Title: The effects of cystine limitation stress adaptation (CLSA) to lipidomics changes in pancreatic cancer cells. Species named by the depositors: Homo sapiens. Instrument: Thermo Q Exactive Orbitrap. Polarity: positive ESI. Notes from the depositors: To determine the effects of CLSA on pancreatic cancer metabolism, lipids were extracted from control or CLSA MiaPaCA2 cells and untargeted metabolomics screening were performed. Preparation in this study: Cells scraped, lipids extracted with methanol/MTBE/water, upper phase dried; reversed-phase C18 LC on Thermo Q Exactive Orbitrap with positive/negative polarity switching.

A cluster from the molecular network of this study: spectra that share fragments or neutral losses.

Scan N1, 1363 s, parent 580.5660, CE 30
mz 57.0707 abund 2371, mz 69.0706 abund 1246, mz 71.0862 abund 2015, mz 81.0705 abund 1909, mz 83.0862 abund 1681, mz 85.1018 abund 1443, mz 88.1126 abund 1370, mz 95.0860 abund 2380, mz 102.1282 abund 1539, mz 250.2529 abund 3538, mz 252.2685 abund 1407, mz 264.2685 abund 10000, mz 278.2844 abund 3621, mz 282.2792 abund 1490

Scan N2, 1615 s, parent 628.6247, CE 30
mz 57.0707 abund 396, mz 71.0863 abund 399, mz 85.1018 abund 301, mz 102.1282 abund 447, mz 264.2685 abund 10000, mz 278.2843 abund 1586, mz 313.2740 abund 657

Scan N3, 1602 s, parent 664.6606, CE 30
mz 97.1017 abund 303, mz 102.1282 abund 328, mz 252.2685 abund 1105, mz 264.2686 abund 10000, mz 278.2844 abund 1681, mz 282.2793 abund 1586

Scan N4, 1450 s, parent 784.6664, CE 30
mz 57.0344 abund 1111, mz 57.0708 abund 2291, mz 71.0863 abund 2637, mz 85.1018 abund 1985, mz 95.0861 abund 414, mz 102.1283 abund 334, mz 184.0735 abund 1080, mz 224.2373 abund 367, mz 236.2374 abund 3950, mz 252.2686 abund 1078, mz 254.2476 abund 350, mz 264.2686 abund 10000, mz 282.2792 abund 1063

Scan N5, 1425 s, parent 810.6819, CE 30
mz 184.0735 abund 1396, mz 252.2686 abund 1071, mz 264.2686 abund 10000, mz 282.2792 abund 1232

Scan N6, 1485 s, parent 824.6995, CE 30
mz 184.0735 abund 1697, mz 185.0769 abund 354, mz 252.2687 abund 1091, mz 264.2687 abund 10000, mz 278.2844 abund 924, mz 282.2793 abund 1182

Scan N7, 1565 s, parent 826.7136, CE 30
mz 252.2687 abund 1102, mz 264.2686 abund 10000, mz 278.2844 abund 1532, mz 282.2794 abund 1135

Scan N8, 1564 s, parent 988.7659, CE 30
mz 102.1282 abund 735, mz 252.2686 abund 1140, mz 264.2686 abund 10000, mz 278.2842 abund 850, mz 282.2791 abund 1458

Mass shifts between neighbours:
N7 = N3 +C6H10O5 (162.0531)
N3 = N1 +C6H12 (84.0945)
N7 = N6 +H2 (2.0141)
N8 = N7 +C6H10O5 (162.0522)
N7 = N4 +C3H6 (42.0472)
N7 = N2 +C10H14O4 (198.0890)
N6 = N5 +CH2 (14.0177)

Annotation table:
N3: Head-group and chain ions give ceramide: Cer 18:1;O2/25:0, C43H85NO3, [M+H]+. Double-bond positions are not determined.
N7: HexCer 18:1;O2/25:0, C49H95NO8, [M+H]+; hexosylceramide by its class-specific fragments.
N1: Lipid: Cer 37:1;O2 (C37H73NO3, [M+H]+).
N6: Head-group and chain ions give hexosylceramide: HexCer 18:1;O2/25:1, C49H93NO8, [M+H]+.
N8: Likely formula C55H105NO13 ([M+H]+, ion C55H106NO13+). Likely class: Sphingolipids.
N4: Lipid: HexCer 40:1;O2 (C46H89NO8, [M+H]+).
N2: Precursor ion composition C39H82NO4+; no structure assigned.
N5: hexosylceramide; HexCer 18:1;O2/24:1; C48H91NO8; [M+H]+.
